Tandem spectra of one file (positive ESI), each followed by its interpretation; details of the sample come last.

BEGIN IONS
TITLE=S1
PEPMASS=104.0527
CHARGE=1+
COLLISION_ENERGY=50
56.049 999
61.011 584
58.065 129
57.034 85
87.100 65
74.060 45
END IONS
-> Ion formula C4H10NS+; adduct and structure open. Possibly formed in the source. Retention 1069 s.
Peak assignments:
- 56.049 C3H6N+
- 58.065 C3H8N+
- 61.011 C2H5S+

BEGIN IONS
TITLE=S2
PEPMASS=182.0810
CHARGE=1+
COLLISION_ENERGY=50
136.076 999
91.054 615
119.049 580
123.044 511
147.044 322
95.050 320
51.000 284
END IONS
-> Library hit: Tyrosine; C9H11NO3; [M+H]+; NC(Cc1ccc(O)cc1)C(=O)O. (Organic acids and derivatives / Carboxylic acids and derivatives). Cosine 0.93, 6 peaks. Retention 1073 s.
Peak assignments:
- 91.054 C7H7+ benzyl/tropylium
- 119.049 C8H7O+
- 123.044 C7H7O2+
- 136.076 C8H10NO+ tyrosine immonium
- 147.044 C9H7O2+

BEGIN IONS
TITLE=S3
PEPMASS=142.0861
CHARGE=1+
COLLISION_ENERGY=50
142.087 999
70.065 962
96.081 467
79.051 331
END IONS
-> Ion formula C7H12NO2+; adduct and structure open. Retention 1070 s.
Peak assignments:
- 70.065 C4H8N+
- 96.081 C6H10N+
- 142.087 C7H12NO2+ precursor

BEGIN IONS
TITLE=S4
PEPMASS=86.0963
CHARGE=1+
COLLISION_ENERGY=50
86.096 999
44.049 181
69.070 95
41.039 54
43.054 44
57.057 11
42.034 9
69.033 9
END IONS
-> Ion formula C5H12N+; adduct and structure open. Retention 1071 s.
Peak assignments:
- 41.039 C3H5+
- 42.034 C2H4N+
- 43.054 C3H7+
- 44.049 C2H6N+
- 69.070 C5H9+
- 86.096 C5H12N+ precursor

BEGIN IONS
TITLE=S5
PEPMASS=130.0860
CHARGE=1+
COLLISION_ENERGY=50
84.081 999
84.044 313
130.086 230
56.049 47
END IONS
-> Likely formula C6H11NO2 ([M+H]+, ion C6H12NO2+). Class: Carboxylic acids and derivatives. Retention 1071 s.
Peak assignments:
- 56.049 C3H6N+
- 84.044 C4H6NO+
- 84.081 C5H10N+
- 130.086 C6H12NO2+ precursor
Ranked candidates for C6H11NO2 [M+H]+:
- 35% Pipecolic acid, O=C(O)C1CCCCN1
- 65% not listed

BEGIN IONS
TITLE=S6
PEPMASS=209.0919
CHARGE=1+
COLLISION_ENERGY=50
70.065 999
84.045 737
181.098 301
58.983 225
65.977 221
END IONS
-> Ion formula C10H13N2O3+; adduct and structure open. Class: Carboxylic acids and derivatives. Retention 1069 s.
Peak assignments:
- 70.065 C4H8N+
- 84.045 C4H6NO+
- 181.098 C9H13N2O2+
Ranked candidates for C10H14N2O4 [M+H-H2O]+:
- 15% PyroGlu-Pro, O=C1CCC(C(=O)N2CCCC2C(=O)O)N1
- 85% not listed

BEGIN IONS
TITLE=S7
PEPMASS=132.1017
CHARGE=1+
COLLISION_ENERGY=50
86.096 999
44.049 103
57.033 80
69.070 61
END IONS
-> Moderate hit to Leucine, CC(C)CC(N)C(=O)O; C6H13NO2 as [M+H]+. The formula is firmer than the structure. Alternative with the same formula: Norleucine (CCCCC(N)C(=O)O). Belongs to Organic acids and derivatives / Carboxylic acids and derivatives. Retention 1071 s.
Peak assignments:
- 44.049 C2H6N+
- 69.070 C5H9+
- 86.096 C5H12N+

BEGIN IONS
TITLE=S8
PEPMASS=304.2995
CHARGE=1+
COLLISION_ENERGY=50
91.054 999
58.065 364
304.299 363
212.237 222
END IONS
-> Ion formula C21H38N+; adduct and structure open. Class: Benzene and substituted derivatives. Retention 1072 s.
Peak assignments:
- 58.065 C3H8N+
- 91.054 C7H7+
- 212.237 C14H30N+
- 304.299 C21H38N+ precursor

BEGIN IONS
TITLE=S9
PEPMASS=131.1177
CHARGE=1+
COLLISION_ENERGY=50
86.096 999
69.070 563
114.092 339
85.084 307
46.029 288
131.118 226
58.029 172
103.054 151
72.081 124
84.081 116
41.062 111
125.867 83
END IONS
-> Likely formula C6H14N2O ([M+H]+, ion C6H15N2O+). Class: Carboxylic acids and derivatives. Retention 1070 s.
Peak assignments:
- 46.029 CH4NO+
- 58.029 C2H4NO+
- 69.070 C5H9+
- 72.081 C4H10N+
- 84.081 C5H10N+
- 86.096 C5H12N+
- 114.092 C6H12NO+
- 131.118 C6H15N2O+ precursor
Ranked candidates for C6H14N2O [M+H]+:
- 45% N-(5-aminopentyl)formamide, NCCCCCNC=O
- 55% not listed

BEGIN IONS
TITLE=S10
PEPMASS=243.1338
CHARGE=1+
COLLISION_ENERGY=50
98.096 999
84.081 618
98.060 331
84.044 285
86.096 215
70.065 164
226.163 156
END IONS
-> Ion formula C11H19N2O4+; adduct and structure open. Retention 1072 s.
Peak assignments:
- 70.065 C4H8N+
- 84.044 C4H6NO+
- 84.081 C5H10N+
- 86.096 C5H12N+
- 98.060 C5H8NO+
- 98.096 C6H12N+

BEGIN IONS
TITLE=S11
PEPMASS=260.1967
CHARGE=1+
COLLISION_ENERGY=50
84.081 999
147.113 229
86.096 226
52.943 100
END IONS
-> Likely formula C12H25N3O3 ([M+H]+, ion C12H26N3O3+). Class: Carboxylic acids and derivatives. Retention 1069 s.
Peak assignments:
- 84.081 C5H10N+
- 86.096 C5H12N+
- 147.113 C6H15N2O2+
Ranked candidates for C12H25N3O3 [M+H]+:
- 4% leucyllysine, CC(C)CC(N)C(=O)NC(CCCCN)C(=O)O
- 3% H-Lys-Leu-OH, CC(C)CC(NC(=O)C(N)CCCCN)C(=O)O
- 3% Lysyl-Isoleucine, CCC(C)C(NC(=O)C(N)CCCCN)C(=O)O
- 90% not listed

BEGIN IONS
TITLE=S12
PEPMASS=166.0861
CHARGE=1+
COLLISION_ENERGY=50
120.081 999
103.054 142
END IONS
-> Neutral formula C9H11NO2 ([M+H]+); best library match Phenylalanine, SMILES c1ccccc1CC(N)C(=O)O. (Carboxylic acids and derivatives). Retention 1072 s.
Peak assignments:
- 103.054 C8H7+
- 120.081 C8H10N+

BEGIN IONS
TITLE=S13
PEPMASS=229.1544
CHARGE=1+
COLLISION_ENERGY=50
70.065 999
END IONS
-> Ion formula C11H21N2O3+; adduct and structure open. Retention 1070 s.
Peak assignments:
- 70.065 C4H8N+
Ranked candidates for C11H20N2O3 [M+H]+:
- 15% Pro-ile, CCC(C)C(NC(=O)C1CCCN1)C(=O)O
- 85% not listed

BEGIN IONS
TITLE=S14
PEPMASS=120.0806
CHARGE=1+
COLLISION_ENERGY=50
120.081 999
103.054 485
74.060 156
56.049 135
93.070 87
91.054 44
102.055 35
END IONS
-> Ion formula C8H10N+; adduct and structure open. Possibly formed in the source. Retention 1072 s.
Peak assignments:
- 56.049 C3H6N+
- 91.054 C7H7+
- 93.070 C7H9+
- 103.054 C8H7+
- 120.081 C8H10N+ precursor

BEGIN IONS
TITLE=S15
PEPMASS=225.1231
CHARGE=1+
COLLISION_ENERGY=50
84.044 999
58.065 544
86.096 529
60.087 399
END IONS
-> Ion formula C11H17N2O3+; adduct and structure open. Retention 1071 s.
Peak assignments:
- 58.065 C3H8N+
- 84.044 C4H6NO+
- 86.096 C5H12N+

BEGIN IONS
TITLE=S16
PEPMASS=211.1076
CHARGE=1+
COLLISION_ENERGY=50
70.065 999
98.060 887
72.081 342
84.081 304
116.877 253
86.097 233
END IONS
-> Ion formula C10H15N2O3+; adduct and structure open. Retention 1073 s.
Peak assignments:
- 70.065 C4H8N+
- 72.081 C4H10N+
- 84.081 C5H10N+
- 86.097 C5H12N+
- 98.060 C5H8NO+
Ranked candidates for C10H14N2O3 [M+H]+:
- 10% Cyclic-Pro-hyp, O=C1C2CC(O)CN2C(=O)C2CCCN12
- 90% not listed

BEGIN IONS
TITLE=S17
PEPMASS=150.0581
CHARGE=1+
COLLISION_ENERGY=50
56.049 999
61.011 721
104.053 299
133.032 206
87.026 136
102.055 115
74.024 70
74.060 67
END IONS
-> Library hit: Methionine; C5H11NO2S; [M+H]+; CSCCC(N)C(=O)O. Class: Carboxylic acids and derivatives. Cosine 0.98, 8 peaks. Retention 1073 s.
Peak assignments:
- 56.049 C3H6N+
- 61.011 C2H5S+
- 74.024 C2H4NO2+
- 74.060 C3H8NO+
- 87.026 C4H7S+
- 102.055 C4H8NO2+
- 104.053 C4H10NS+
- 133.032 C5H9O2S+

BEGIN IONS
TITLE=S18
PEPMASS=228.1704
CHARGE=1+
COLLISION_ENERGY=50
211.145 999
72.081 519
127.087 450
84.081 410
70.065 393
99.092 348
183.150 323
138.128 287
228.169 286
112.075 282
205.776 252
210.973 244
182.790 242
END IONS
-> Ion formula C11H22N3O2+; adduct and structure open. Retention 1071 s.
Peak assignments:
- 70.065 C4H8N+
- 72.081 C4H10N+
- 84.081 C5H10N+
- 99.092 C5H11N2+
- 112.075 C6H10NO+
- 127.087 C6H11N2O+
- 138.128 C9H16N+
- 211.145 C11H19N2O2+
- 228.169 C11H22N3O2+ precursor

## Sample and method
Organism: Escherichia coli
Mass spectrometer: Thermo Orbitrap Exploris 240
Material: culture supernatant
Strain: clinical isolate
Time: 2 h
Treatment: untreated growth control
Sample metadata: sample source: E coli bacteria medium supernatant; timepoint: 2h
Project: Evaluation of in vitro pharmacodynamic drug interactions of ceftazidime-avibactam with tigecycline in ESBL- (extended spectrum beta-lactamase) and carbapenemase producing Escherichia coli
